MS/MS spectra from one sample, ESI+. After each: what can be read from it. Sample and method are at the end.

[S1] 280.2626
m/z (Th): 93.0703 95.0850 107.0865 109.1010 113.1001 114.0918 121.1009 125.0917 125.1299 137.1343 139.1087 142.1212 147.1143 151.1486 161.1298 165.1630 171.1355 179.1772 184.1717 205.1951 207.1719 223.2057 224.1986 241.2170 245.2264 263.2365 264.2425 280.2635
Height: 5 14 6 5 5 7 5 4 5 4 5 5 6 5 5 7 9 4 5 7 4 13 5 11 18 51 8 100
ann: [C7H9+] [C7H11+] [C8H11+] [C8H13+] - [C6H12NO+] [C9H13+] - - - - - - [C11H19+] - [C12H21+] - - - [C15H25+ (loss of C3H9NO)] - [C15H27O+ (loss of C3H7N)] - - [C18H29+ (loss of H2O + NH3)] [C18H31O+ (loss of NH3)] - [C18H34NO+ (precursor)]
Annotation: Lipid FA 18:2 amide (C18H33NO, [M+H]+); chains and positions are not fixed. Estimated probability 0.93. RT 6.9 min.

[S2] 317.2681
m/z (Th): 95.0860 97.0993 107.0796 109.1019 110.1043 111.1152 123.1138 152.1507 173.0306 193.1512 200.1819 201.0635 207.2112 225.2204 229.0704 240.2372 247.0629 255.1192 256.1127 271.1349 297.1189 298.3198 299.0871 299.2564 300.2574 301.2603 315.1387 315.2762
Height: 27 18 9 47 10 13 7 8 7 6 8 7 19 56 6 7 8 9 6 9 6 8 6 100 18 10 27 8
ann: [C7H11+] - - [C8H13+] - - - - - - - - [C15H27+] [C15H29O+ (loss of C3H8O3)] - - - - - - - - - [C18H35O3+ (loss of H2O)] - - - -
Annotation: Ion C18H37O4+, likely [M+H]+ of C18H36O4; structure open. Class: Glycerolipids. Estimated probability 0.93. RT 6.8 min.

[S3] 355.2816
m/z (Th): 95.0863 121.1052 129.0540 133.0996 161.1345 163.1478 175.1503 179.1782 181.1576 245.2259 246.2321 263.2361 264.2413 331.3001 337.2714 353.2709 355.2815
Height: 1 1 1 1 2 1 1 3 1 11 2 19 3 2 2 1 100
ann: [C7H11+] - [C6H9O3+] - - [C12H19+] - [C13H23+] [C12H21O+] [C18H29+] - [C18H31O+ (loss of C3H8O3)] - - [C21H37O3+ (loss of H2O)] - [C21H39O4+ (precursor)]
Annotation: Ion C21H39O4+, likely [M+H]+ of C21H38O4; structure open. Class: Fatty Acyls. Estimated probability 0.92. RT 7.1 min.

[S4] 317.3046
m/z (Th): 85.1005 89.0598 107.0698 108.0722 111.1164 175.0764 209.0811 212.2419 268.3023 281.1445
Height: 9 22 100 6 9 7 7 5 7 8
ann: [C6H13+] - [C4H11O3+] - [C8H15+] - - - - -
Annotation: Ion C19H41O3+, likely [M+H]+ of C19H40O3; structure open. Estimated probability 0.96. RT 7.8 min.
Chance of each structure for C19H40O3 [M+H]+: 2-(2-pentadecoxyethoxy)ethanol, CCCCCCCCCCCCCCCOCCOCCO 0.50; 2-[2-(3,7,11-trimethyldodecoxy)ethoxy]ethanol, CC(C)CCCC(C)CCCC(C)CCOCCOCCO 0.04; not listed 0.46

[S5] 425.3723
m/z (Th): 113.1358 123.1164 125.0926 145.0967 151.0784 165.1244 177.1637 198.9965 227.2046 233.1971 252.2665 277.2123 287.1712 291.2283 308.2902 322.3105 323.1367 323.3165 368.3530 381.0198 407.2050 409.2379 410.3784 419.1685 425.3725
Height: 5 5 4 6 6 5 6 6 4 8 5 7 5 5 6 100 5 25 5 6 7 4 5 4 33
ann: - [C9H15+] - [C6H13N2O2+] - [C6H17N2O3+] [C13H21+] - - - [C17H34N+] - - - - [C21H40NO+] - - [C23H46NO2+ (loss of C2H3NO)] - - - - - [C25H49N2O3+ (precursor)]
Annotation: Ion C25H49N2O3+, likely [M+H]+ of C25H48N2O3; structure open. Class: Carboxylic acids and derivatives. Estimated probability 0.97. RT 6.0 min.
Chance of each structure: CCCCCCCCC=CCCCCCCCC(=O)NCCC[N+](C)(C)CC(=O)[O-] as [M+H]+ 0.38; CCCCCCCCC=CCCCCCCCC(=O)NCCC[N+](C)(C)CC(=O)O as [M]+ 0.19; CCCCCCC=CCCCCCCCCCC(=O)NCCC[N+](C)(C)CC(=O)[O-] as [M+H]+ 0.06; not listed 0.37

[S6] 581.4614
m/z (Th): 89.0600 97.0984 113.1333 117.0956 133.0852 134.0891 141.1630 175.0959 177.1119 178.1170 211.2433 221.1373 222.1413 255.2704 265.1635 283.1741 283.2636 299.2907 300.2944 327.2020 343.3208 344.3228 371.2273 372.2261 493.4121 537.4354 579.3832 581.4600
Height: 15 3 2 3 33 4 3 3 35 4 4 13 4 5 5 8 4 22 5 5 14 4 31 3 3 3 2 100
ann: - - [C8H17+] - - - [C10H21+] [C8H15O4+] - - [C15H31+] - - - [C12H25O6+] [C12H27O7+] [C18H35O2+] - - [C14H31O8+] [C21H43O3+] - [C16H35O9+] - [C27H57O7+ (loss of C4H8O2)] [C29H61O8+ (loss of C2H4O)] - [C31H65O9+ (precursor)]
Annotation: Ion C31H65O9+, likely [M+H]+ of C31H64O9; structure open. Estimated probability 0.96. RT 7.7 min.
Chance of each structure for C31H64O9 [M+H]+: CCCCCCCCCCCCCCCOCCOCCOCCOCCOCCOCCOCCOCCO 0.28; not listed 0.72

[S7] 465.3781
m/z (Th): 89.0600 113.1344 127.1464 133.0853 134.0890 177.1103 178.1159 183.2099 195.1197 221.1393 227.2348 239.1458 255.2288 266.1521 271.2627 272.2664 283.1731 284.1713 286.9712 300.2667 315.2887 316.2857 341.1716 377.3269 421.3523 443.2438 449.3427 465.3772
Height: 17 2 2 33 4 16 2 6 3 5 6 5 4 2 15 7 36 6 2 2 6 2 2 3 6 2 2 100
ann: - - - - - - - [C13H27+] - - - - - - [C17H35O2+] - [C12H27O7+] - - - [C19H39O3+] - - [C21H45O5+ (loss of C4H8O2)] [C23H49O6+ (loss of C2H4O)] - - [C25H53O7+ (precursor)]
Annotation: Ion C25H53O7+, likely [M+H]+ of C25H52O7; structure open. Class: Organooxygen compounds. Estimated probability 0.95. RT 7.0 min.
Chance of each structure for C25H52O7 [M+H]+: CCCCCCCCCCCCCOCCOCCOCCOCCOCCOCCO 0.21; CC(C)CCCCCCCCCCOCCOCCOCCOCCOCCOCCO 0.12; not listed 0.67

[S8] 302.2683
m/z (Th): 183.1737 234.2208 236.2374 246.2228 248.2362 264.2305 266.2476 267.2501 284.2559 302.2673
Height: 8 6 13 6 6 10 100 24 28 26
ann: [C12H23O+] [C16H28N+ (loss of CH8O3)] [C16H30N+ (loss of CH6O3)] - [C17H30N+ (loss of 3 H2O)] - [C17H32NO+ (loss of 2 H2O)] - - [C17H36NO3+ (precursor)]
Annotation: Ion formula C17H36NO3+; adduct and structure open. Estimated probability 1.00. RT 4.6 min.

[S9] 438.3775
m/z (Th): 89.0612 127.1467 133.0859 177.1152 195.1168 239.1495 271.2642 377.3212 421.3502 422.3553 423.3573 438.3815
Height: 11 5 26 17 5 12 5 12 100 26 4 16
ann: - - - - - [C10H23O6+] - - [C23H49O6+ (loss of NH3)] - - [C23H52NO6+ (precursor)]
Annotation: Ion C23H52NO6+, likely [M+NH4]+ of C23H48O6; structure open. Class: Organooxygen compounds. Estimated probability 0.94. RT 7.1 min.
Chance of each structure for C23H48O6 [M+NH4]+: 2-[2-[2-[2-(2-tridecoxyethoxy)ethoxy]ethoxy]ethoxy]ethanol, CCCCCCCCCCCCCOCCOCCOCCOCCOCCO 0.37; CCCCCCCCCCC(C)COCCOCCOCCOCCOCCO (in silico) 0.03; not listed 0.60

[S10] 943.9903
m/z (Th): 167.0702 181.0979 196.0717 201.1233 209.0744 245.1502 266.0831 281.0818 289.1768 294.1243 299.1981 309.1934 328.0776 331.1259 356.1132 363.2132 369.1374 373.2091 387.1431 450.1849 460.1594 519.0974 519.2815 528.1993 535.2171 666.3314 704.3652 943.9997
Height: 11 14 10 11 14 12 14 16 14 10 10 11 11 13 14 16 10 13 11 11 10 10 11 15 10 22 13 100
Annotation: No confident match or formula. RT 4.3 min.

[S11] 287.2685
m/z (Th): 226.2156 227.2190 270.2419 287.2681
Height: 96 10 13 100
ann: [C14H28NO+ (loss of C2H7NO)] - [C16H32NO2+ (loss of NH3)] [C16H35N2O2+ (precursor)]
Annotation: Ion C16H35N2O2+, likely [M+H]+ of C16H34N2O2; structure open. Estimated probability 0.99. RT 4.5 min.
Chance of each structure for C16H34N2O2 [M+H]+: N-[2-(2-hydroxyethylamino)ethyl]dodecanamide, CCCCCCCCCCCC(=O)NCCNCCO 0.47; N-(2-aminoethyl)-N-(2-hydroxyethyl)dodecanamide, CCCCCCCCCCCC(=O)N(CCN)CCO 0.05; not listed 0.48

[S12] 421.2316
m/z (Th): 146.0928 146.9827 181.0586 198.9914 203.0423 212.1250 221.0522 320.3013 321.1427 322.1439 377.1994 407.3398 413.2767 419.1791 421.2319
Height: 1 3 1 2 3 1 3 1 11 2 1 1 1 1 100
ann: - [C2H5NaO4P+] - - - - - - [C12H27NaO6P+] - - - - - [C18H39NaO7P+ (precursor)]
Annotation: Ion C18H39NaO7P+, likely [M+Na]+ of C18H39O7P; structure open. Class: Organic phosphoric acids and derivatives. Estimated probability 0.95. RT 6.2 min.
Chance of each structure for C18H39O7P [M+Na]+: Tri(butoxyethyl)phosphate, CCCCOCCOP(=O)(OCCOCCCC)OCCOCCCC 0.16; not listed 0.84

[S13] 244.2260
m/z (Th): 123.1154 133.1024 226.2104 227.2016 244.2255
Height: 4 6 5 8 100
ann: - [C10H13+] - [C14H27O2+ (loss of NH3)] [C14H30NO2+ (precursor)]
Annotation: Ion formula C14H30NO2+; adduct and structure open. Estimated probability 0.99. RT 5.3 min.

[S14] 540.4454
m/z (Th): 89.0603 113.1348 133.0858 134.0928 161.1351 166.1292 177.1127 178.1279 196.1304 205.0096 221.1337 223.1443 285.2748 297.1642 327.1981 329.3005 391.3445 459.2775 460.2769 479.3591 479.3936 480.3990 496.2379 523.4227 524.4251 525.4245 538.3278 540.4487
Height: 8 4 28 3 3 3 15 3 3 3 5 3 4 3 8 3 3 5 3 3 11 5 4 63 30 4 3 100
ann: - - - - - - - - - - - - - - - - - - - - [C26H55O7+ (loss of C2H7NO)] - - [C28H59O8+ (loss of NH3)] - - - [C28H62NO8+ (precursor)]
Annotation: Ion formula C28H62NO8+; adduct and structure open. Another ion of the same compound would help confirm this. Estimated probability 0.91. RT 7.4 min.

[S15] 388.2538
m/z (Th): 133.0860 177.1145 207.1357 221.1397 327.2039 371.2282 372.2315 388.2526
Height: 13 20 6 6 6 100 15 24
ann: [C6H13O3+] - - - [C14H31O8+ (loss of C2H7NO)] [C16H35O9+ (loss of NH3)] - [C16H38NO9+ (precursor)]
Annotation: Ion formula C16H38NO9+; adduct and structure open. Another ion of the same compound would help confirm this. Estimated probability 0.93. RT 2.4 min.

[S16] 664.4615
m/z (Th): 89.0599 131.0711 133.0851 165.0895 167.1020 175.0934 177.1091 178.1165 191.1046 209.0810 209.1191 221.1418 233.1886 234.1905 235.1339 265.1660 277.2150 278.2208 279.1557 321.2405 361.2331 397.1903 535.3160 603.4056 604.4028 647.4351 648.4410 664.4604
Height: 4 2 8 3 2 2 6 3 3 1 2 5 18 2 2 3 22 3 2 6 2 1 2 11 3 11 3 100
ann: [C4H9O2+] [C6H11O3+] [C6H13O3+] - - - - - - [C11H13O4+] - - [C16H25O+] - [C14H19O3+] [C12H25O6+] [C18H29O2+] - - [C20H33O3+] - - - [C32H59O10+ (loss of C2H7NO)] [C31H58NO10+ (loss of C3H8O)] [C34H63O11+ (loss of NH3)] - [C34H66NO11+ (precursor)]
Annotation: Ion formula C34H66NO11+; adduct and structure open. Estimated probability 0.94. RT 6.1 min.

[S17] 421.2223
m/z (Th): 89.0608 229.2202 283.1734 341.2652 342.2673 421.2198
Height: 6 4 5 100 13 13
ann: [C4H9O2+] - - [C18H38NaO4+ (loss of SO3)] - [C18H38NaO7S+ (precursor)]
Annotation: Ion C18H38NaO7S+, likely [M+Na]+ of C18H38O7S; structure open. Estimated probability 0.95. RT 6.0 min.
Chance of each structure for C18H38O7S [M+Na]+: 2-[2-(2-dodecoxyethoxy)ethoxy]ethyl hydrogen sulfate, CCCCCCCCCCCCOCCOCCOCCOS(=O)(=O)O 0.46; not listed 0.54

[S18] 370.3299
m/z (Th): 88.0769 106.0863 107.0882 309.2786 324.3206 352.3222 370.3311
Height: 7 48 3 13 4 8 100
ann: [C4H10NO+] [C4H12NO2+] - [C20H37O2+ (loss of C2H7NO)] - [C22H42NO2+ (loss of H2O)] [C22H44NO3+ (precursor)]
Annotation: [M+H]+ of C22H43NO3. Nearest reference: FA 18:1 amide of diethanolamine; the fit is partial. Double-bond position and branching are not determined. Belongs to N-acyl amide. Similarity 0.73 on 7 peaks. RT 6.8 min.

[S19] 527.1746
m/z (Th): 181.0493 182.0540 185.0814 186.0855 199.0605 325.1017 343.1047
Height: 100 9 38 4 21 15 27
ann: [C9H9O4+] - [C9H13O4+] - [C9H11O5+] - [C15H19O9+]
Annotation: Ion formula C24H31O13+; adduct and structure open. Estimated probability 0.92. RT 3.3 min.
Chance of each structure for C24H30O13 [M+H]+: COc1cc(C(=O)OCC2OC(Oc3cc(OC)c(OC)c(OC)c3)C(O)C(O)C2O)cc(OC)c1O 0.14; not listed 0.86

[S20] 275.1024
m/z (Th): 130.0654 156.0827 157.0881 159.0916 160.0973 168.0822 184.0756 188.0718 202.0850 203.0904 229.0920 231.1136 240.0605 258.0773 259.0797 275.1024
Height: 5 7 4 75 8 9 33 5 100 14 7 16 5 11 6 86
ann: [C9H8N+] - - [C10H11N2+] - - [C12H10NO+ (loss of C2H5NO3)] [C11H10NO2+ (loss of C3H5NO2)] [C12H12NO2+ (loss of C2H3NO2)] - - [C13H15N2O2+ (loss of CO2)] - [C14H12NO4+ (loss of NH3)] - [C14H15N2O4+ (precursor)]
Annotation: Level 4: C14H15N2O4+. RT 2.4 min.

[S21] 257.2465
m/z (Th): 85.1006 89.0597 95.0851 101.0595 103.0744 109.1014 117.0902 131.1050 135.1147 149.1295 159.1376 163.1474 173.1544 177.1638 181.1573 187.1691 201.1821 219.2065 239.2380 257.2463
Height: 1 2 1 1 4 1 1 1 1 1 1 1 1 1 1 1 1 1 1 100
ann: [C6H13+] - [C7H11+] [C5H9O2+] [C5H11O2+] [C8H13+] [C6H13O2+] - - - [C9H19O2+ (loss of C7H14)] - [C10H21O2+ (loss of C6H12)] [C13H21+ (loss of C3H12O2)] - [C11H23O2+ (loss of C5H10)] - - [C16H31O+ (loss of H2O)] [C16H33O2+ (precursor)]
Annotation: Ion formula C16H33O2+; adduct and structure open. Class: Fatty Acyls. Possibly formed in the source. Estimated probability 1.00. RT 7.7 min.

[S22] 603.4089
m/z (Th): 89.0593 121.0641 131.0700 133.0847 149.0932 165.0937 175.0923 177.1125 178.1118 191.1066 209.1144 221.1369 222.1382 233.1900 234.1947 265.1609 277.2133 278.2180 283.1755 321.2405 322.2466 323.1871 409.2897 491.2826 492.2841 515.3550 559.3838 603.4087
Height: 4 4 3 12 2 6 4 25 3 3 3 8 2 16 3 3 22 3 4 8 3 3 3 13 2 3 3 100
ann: [C4H9O2+] [C8H9O+] [C6H11O3+] [C6H13O3+] - - - [C8H17O4+] - [C12H15O2+] - [C10H21O5+] - [C16H25O+] - - - - [C12H27O7+] [C20H33O3+] - [C18H27O5+] - [C24H43O10+] - [C28H51O8+ (loss of C4H8O2)] [C30H55O9+ (loss of C2H4O)] [C32H59O10+ (precursor)]
Annotation: Ion formula C32H59O10+; adduct and structure open. Another ion of the same compound would help confirm this. Estimated probability 0.91. RT 6.1 min.

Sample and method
Sample origin: Homo sapiens
Acquired on: maXis
Preparation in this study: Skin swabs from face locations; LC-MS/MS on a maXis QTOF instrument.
Sample metadata: time: day 14, 84 hours after use; treatment: Colgate facial cleanser; material: facial skin swab
Dataset: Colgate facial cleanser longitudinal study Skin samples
